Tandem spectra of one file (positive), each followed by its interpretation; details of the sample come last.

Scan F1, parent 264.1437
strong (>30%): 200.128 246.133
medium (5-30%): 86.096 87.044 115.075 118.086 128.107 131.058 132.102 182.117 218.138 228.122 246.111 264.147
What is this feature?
Likely formula C11H21NO6 ([M+H]+, ion C11H22NO6+). Class: Carboxylic acids and derivatives. RT = 0.4 min.
Annotated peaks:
  86.096: C5H12N+
  87.044: C4H7O2+
  115.075: C6H11O2+
  118.086: C5H12NO2+
  128.107: C7H14NO+
  132.102: C6H14NO2+
  182.117: C10H16NO2+ (loss of CH6O4)
  200.128: C10H18NO3+ (loss of CH2O2 + H2O)
  218.138: C10H20NO4+ (loss of CH2O2)
  228.122: C11H18NO4+ (loss of 2 H2O)
  246.133: C11H20NO5+ (loss of H2O)
  264.147: C11H22NO6+ (precursor)
Ranked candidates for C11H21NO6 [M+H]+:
  CC(C)CC(NCC(=O)C(O)C(O)CO)C(=O)O (0.19)
  CC(C)CC(NCC1(O)OCC(O)C1O)C(=O)O (in silico) (0.06)
  none of these (0.75)

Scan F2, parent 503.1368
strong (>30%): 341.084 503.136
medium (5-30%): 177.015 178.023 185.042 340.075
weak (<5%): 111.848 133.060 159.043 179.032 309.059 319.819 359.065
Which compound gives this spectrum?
Likely formula C19H28O14 ([M+Na]+, ion C19H28NaO14+). Class: Organooxygen compounds. RT = 0.4 min.
Annotated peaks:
  177.015: C7H6NaO4+
  178.023: C7H7NaO4+•
  185.042: C6H10NaO5+
  309.059: C12H14NaO8+
  340.075: C13H17NaO9+•
  341.084: C13H18NaO9+
  503.136: C19H28NaO14+ (precursor)
Ranked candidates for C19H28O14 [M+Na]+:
  COc1cc(O)cc(OC2OC(CO)C(O)C(O)C2O)c1OC1OC(CO)C(O)C(O)C1O (in silico) (0.11)
  COc1c(OC2OC(CO)C(O)C(O)C2O)ccc(OC2OC(CO)C(O)C(O)C2O)c1O (in silico) (0.04)
  COc1cc(OC2OC(CO)C(O)C(O)C2O)cc(O)c1OC1OC(CO)C(O)C(O)C1O (in silico) (0.04)
  none of these (0.81)

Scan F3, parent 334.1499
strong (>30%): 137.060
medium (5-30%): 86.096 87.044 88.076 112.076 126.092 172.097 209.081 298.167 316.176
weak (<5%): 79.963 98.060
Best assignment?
Likely formula C14H20O8 ([M+NH4]+, ion C14H24NO8+). RT = 0.5 min.
Annotated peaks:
  87.044: C4H7O2+
  137.060: C8H9O2+
  172.097: C8H14NO3+
  209.081: C11H13O4+
Ranked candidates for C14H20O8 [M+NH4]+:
  vanilloloside, COc1cc(CO)ccc1OC1OC(CO)C(O)C(O)C1O (0.30)
  none of these (0.70)

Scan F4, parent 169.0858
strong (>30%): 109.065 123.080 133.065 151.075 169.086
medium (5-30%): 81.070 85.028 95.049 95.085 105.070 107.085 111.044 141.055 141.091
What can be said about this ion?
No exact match. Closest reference: Terrein, CC=CC1=CC(=O)C(O)C1O ([M+H]+ 155.0703), shifted by +14.0157 (+CH2). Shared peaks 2, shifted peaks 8. Formula C9H12O3, [M+H]+. The link is tentative. RT = 1.2 min.
Annotated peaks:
  81.070: C6H9+ (loss of C3H4O3)
  95.049: C6H7O+ (loss of C3H6O2)
  95.085: C7H11+ (loss of C2H2O3)
  105.070: C8H9+ (loss of CH2O2 + H2O)
  107.085: C8H11+ (loss of CH2O3)
  109.065: C7H9O+ (loss of C2H4O2)
  111.044: C6H7O2+ (loss of C3H6O)
  133.065: C9H9O+ (loss of 2 H2O)
  141.091: C8H13O2+ (loss of CO)
  151.075: C9H11O2+ (loss of H2O)
  169.086: C9H13O3+ (precursor)

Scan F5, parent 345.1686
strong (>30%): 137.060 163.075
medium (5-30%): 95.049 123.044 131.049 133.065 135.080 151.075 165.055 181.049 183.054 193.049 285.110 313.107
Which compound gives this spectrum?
Likely formula C20H24O5 ([M+H]+, ion C20H25O5+). RT = 3.0 min.
Annotated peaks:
  95.049: C6H7O+
  123.044: C7H7O2+
  131.049: C9H7O+
  133.065: C9H9O+
  137.060: C8H9O2+
  151.075: C9H11O2+
  163.075: C10H11O2+
  165.055: C9H9O3+
  181.049: C9H9O4+
  193.049: C10H9O4+
Ranked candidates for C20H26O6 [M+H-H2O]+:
  Secoisolariciresinol, COc1cc(CC(CO)C(CO)Cc2ccc(O)c(OC)c2)ccc1O (0.12)
  none of these (0.88)

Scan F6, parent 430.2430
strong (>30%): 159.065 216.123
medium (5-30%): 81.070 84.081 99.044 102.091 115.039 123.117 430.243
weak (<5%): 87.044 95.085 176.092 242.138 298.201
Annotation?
Ion formula C21H36NO8+; adduct and structure open. Class: Carboxylic acids and derivatives. RT = 3.0 min.
Annotated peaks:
  81.070: C6H9+
  84.081: C5H10N+
  99.044: C5H7O2+
  102.091: C5H12NO+
  115.039: C5H7O3+
  123.117: C9H15+
  159.065: C7H11O4+
  216.123: C10H18NO4+
  242.138: C12H20NO4+
  430.243: C21H36NO8+ (precursor)

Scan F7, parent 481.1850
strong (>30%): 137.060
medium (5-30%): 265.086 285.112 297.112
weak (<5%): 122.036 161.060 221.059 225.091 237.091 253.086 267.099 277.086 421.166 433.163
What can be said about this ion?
Ion formula probably C27H29O8+. RT = 3.1 min.
Annotated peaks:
  137.060: C8H9O2+
  265.086: C17H13O3+
  285.112: C17H17O4+
  297.112: C18H17O4+

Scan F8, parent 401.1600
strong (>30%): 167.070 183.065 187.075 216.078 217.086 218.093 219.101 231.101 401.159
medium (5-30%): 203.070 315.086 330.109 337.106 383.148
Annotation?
Ion formula C22H25O7+; adduct and structure open. RT = 3.4 min.
Annotated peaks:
  167.070: C9H11O3+
  183.065: C9H11O4+
  187.075: C12H11O2+
  203.070: C12H11O3+
  216.078: C13H12O3+•
  217.086: C13H13O3+
  218.093: C13H14O3+•
  219.101: C13H15O3+
  231.101: C14H15O3+
  315.086: C17H15O6+ (loss of C5H10O)
  330.109: C18H18O6+•
  337.106: C20H17O5+ (loss of C2H8O2)
  383.148: C22H23O6+ (loss of H2O)
  401.159: C22H25O7+ (precursor)
Ranked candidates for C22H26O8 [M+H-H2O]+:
  COc1cc2c(c(OC)c1O)C1c3c(cc(OC)c(O)c3OC)OCC(C2)C1CO (0.07)
  syringaresinol, COc1cc(C2OCC3C(c4cc(OC)c(O)c(OC)c4)OCC23)cc(OC)c1O (0.05)
  none of these (0.88)

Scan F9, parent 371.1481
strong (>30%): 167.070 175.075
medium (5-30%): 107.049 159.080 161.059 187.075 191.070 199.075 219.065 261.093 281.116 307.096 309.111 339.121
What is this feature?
Ion formula probably C21H23O6+. RT = 3.4 min.
Annotated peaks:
  107.049: C7H7O+
  159.080: C11H11O+
  161.059: C10H9O2+
  167.070: C9H11O3+
  175.075: C11H11O2+
  187.075: C12H11O2+
  191.070: C11H11O3+
  199.075: C13H11O2+
  219.065: C12H11O4+
  281.116: C18H17O3+ (loss of C3H6O3)
  307.096: C19H15O4+ (loss of C2H8O2)
  309.111: C19H17O4+ (loss of C2H6O2)
  339.121: C20H19O5+ (loss of CH4O)

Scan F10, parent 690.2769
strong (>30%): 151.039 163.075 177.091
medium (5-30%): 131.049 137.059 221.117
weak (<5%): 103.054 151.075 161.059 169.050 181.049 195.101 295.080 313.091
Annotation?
Likely formula C34H40O14 ([M+NH4]+, ion C34H44NO14+). RT = 3.6 min.
Annotated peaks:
  131.049: C9H7O+
  137.059: C8H9O2+
  151.039: C8H7O3+
  163.075: C10H11O2+
  169.050: C8H9O4+
  177.091: C11H13O2+
  221.117: C13H17O3+
Ranked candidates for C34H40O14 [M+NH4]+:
  COc1cc(CC(CO)c2cc(C=CCO)cc(OC)c2OC2OC(COC(=O)c3ccc(O)c(OC)c3)C(O)C(O)C2O)ccc1O (0.05)
  COc1cc(OC2OC(COC(=O)c3ccc(O)c(OC)c3)C(O)C(O)C2O)cc(C2Oc3c(OC)cc(CCCO)cc3C2CO)c1 (0.05)
  COc1cc(C(=O)OCC2OC(OCC3c4cc(CCCO)cc(OC)c4OC3c3ccc(O)c(OC)c3)C(O)C(O)C2O)ccc1O (in silico) (0.04)
  none of these (0.86)

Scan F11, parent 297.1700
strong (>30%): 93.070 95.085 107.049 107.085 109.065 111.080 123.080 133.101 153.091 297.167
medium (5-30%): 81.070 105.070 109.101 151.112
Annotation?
Ion formula C16H25O5+; adduct and structure open. RT = 3.8 min.
Annotated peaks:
  81.070: C6H9+
  93.070: C7H9+
  95.085: C7H11+
  105.070: C8H9+
  107.049: C7H7O+
  107.085: C8H11+
  109.065: C7H9O+
  109.101: C8H13+
  111.080: C7H11O+
  133.101: C10H13+
  151.112: C10H15O+
  153.091: C9H13O2+
  297.167: C16H25O5+ (precursor)

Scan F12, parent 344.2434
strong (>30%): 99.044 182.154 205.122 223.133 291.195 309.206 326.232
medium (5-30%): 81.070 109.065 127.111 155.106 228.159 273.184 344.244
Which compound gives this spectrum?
Ion formula probably C18H34NO5+. RT = 4.1 min.
Annotated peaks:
  81.070: C6H9+
  99.044: C5H7O2+
  109.065: C7H9O+
  127.111: C8H15O+
  155.106: C9H15O2+
  182.154: C11H20NO+
  228.159: C12H22NO3+
  273.184: C18H25O2+ (loss of H9NO3)
  291.195: C18H27O3+ (loss of 2 H2O + NH3)
  309.206: C18H29O4+ (loss of H2O + NH3)
  326.232: C18H32NO4+ (loss of H2O)
  344.244: C18H34NO5+ (precursor)

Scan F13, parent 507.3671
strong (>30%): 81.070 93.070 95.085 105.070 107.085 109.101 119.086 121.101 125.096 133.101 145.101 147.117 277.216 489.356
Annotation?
Ion formula C30H51O6+; adduct and structure open. RT = 4.2 min.
Annotated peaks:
  81.070: C6H9+
  93.070: C7H9+
  95.085: C7H11+
  105.070: C8H9+
  107.085: C8H11+
  109.101: C8H13+
  119.086: C9H11+
  133.101: C10H13+
  145.101: C11H13+
  147.117: C11H15+
  277.216: C18H29O2+
  489.356: C30H49O5+ (loss of H2O)

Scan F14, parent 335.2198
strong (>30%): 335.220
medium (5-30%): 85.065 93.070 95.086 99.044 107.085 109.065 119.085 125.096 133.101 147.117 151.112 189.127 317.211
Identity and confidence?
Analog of Corticosterone (CC12CCC(=O)C=C1CCC1C2C(O)CC2(C)C(C(=O)CO)CCC12); mass difference -12.0000, -C. (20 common, 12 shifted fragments) Ion C20H31O4+, neutral C20H30O4. The formula is firmer than the structure. RT = 4.3 min.
Annotated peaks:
  85.065: C5H9O+
  93.070: C7H9+
  95.086: C7H11+
  107.085: C8H11+
  109.065: C7H9O+
  119.085: C9H11+
  133.101: C10H13+
  147.117: C11H15+
  151.112: C10H15O+
  189.127: C13H17O+
  335.220: C20H31O4+ (precursor)

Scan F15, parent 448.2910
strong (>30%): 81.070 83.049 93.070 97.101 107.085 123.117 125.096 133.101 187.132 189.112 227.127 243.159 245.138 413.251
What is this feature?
Likely formula C22H38O8 ([M+NH4]+, ion C22H42NO8+). RT = 4.7 min.
Annotated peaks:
  81.070: C6H9+
  83.049: C5H7O+
  93.070: C7H9+
  97.101: C7H13+
  107.085: C8H11+
  123.117: C9H15+
  133.101: C10H13+
  187.132: C10H19O3+
  189.112: C9H17O4+
  227.127: C12H19O4+
  243.159: C13H23O4+
  245.138: C12H21O5+
  413.251: C22H37O7+ (loss of H2O + NH3)

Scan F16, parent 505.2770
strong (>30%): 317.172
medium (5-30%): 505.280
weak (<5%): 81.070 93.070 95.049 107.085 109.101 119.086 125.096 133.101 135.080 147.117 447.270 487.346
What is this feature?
Likely formula C26H42O8 ([M+Na]+, ion C26H42NaO8+). RT = 5.1 min.
Annotated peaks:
  107.085: C8H11+
  317.172: C17H26NaO4+
  505.280: C26H42NaO8+ (precursor)

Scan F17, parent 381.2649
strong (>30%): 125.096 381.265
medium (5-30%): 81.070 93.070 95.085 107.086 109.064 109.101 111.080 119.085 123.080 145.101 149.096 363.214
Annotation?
Ion formula probably C22H37O5+. RT = 5.2 min.
Annotated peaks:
  81.070: C6H9+
  93.070: C7H9+
  95.085: C7H11+
  107.086: C8H11+
  109.064: C7H9O+
  109.101: C8H13+
  111.080: C7H11O+
  119.085: C9H11+
  145.101: C11H13+
  149.096: C10H13O+
  381.265: C22H37O5+ (precursor)

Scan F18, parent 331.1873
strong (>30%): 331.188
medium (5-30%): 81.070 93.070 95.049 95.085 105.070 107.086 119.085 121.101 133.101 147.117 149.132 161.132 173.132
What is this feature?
Ion formula C18H28NaO4+; adduct and structure open. This ion alone may not settle the call. RT = 5.8 min.
Annotated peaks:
  81.070: C6H9+
  93.070: C7H9+
  95.049: C6H7O+
  95.085: C7H11+
  105.070: C8H9+
  107.086: C8H11+
  119.085: C9H11+
  133.101: C10H13+
  147.117: C11H15+
  149.132: C11H17+
  161.132: C12H17+
  173.132: C13H17+
  331.188: C18H28NaO4+ (precursor)

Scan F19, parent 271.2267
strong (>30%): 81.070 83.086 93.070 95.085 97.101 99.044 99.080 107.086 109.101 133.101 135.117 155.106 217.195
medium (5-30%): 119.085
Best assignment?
Likely formula C16H30O3 ([M+H]+, ion C16H31O3+). RT = 5.8 min.
Annotated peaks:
  81.070: C6H9+
  83.086: C6H11+
  93.070: C7H9+
  95.085: C7H11+
  97.101: C7H13+
  99.044: C5H7O2+
  99.080: C6H11O+
  107.086: C8H11+
  109.101: C8H13+
  119.085: C9H11+
  133.101: C10H13+
  135.117: C10H15+
  155.106: C9H15O2+
  217.195: C16H25+ (loss of 3 H2O)

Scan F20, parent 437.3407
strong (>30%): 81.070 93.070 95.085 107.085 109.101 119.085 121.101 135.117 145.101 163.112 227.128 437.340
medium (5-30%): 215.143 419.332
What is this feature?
Ion formula C30H45O2+; adduct and structure open. RT = 6.0 min.
Annotated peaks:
  81.070: C6H9+
  93.070: C7H9+
  95.085: C7H11+
  107.085: C8H11+
  109.101: C8H13+
  119.085: C9H11+
  135.117: C10H15+
  145.101: C11H13+
  163.112: C11H15O+
  215.143: C15H19O+
  419.332: C30H43O+ (loss of H2O)
  437.340: C30H45O2+ (precursor)

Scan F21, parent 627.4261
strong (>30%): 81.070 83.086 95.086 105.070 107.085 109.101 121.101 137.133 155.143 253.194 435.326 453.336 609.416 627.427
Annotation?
Ion formula probably C38H59O7+. RT = 6.5 min.
Annotated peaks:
  81.070: C6H9+
  83.086: C6H11+
  95.086: C7H11+
  105.070: C8H9+
  107.085: C8H11+
  109.101: C8H13+
  137.133: C10H17+
  155.143: C10H19O+
  253.194: C19H25+
  435.326: C30H43O2+
  453.336: C30H45O3+
  609.416: C38H57O6+ (loss of H2O)
  627.427: C38H59O7+ (precursor)

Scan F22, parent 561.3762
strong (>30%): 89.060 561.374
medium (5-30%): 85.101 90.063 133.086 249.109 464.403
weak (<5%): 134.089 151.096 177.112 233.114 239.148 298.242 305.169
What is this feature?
Likely formula C31H54O7 ([M+Na]+, ion C31H54NaO7+). Class: Glycerolipids. This ion alone may not settle the call. RT = 8.1 min.
Annotated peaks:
  85.101: C6H13+
  151.096: C6H15O4+
  233.114: C12H18NaO3+
  239.148: C10H23O6+
  249.109: C12H18NaO4+
  561.374: C31H54NaO7+ (precursor)

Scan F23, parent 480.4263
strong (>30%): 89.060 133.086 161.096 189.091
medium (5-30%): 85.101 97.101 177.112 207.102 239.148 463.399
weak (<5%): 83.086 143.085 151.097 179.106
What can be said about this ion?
Likely formula C26H54O6 ([M+NH4]+, ion C26H58NO6+). Class: Organooxygen compounds. RT = 8.1 min.
Annotated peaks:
  85.101: C6H13+
  97.101: C7H13+
  161.096: C11H13O+
  239.148: C10H23O6+
  463.399: C26H55O6+ (loss of NH3)
Ranked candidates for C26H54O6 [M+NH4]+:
  2-[2-[2-[2-(2-hexadecoxyethoxy)ethoxy]ethoxy]ethoxy]ethanol, CCCCCCCCCCCCCCCCOCCOCCOCCOCCOCCO (0.48)
  none of these (0.52)

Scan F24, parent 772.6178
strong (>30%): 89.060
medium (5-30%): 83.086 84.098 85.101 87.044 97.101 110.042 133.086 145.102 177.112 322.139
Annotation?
Likely formula C40H82O12 ([M+NH4]+, ion C40H86NO12+). Class: Organooxygen compounds. RT = 8.3 min.
Annotated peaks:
  83.086: C6H11+
  85.101: C6H13+
  87.044: C4H7O2+
  89.060: C4H9O2+
  97.101: C7H13+
  133.086: C6H13O3+
  145.102: C11H13+
  177.112: C8H17O4+
Ranked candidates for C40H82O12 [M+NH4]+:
  CCCCCCCCCCCCCCCCCCOCCOCCOCCOCCOCCOCCOCCOCCOCCOCCOCCO (0.51)
  none of these (0.49)

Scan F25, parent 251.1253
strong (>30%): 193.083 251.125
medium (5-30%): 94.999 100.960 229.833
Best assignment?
Ion formula C12H20NaO4+; adduct and structure open. RT = 9.7 min.
Annotated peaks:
  193.083: C9H14NaO3+ (loss of C3H6O)
  251.125: C12H20NaO4+ (precursor)

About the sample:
Organism listed for the study: Homo sapiens
MS platform: Q Exactive
Preparation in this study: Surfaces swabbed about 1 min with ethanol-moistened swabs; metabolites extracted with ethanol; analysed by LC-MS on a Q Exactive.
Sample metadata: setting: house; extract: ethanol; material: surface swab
Title: Homechem LCMS data
Tags: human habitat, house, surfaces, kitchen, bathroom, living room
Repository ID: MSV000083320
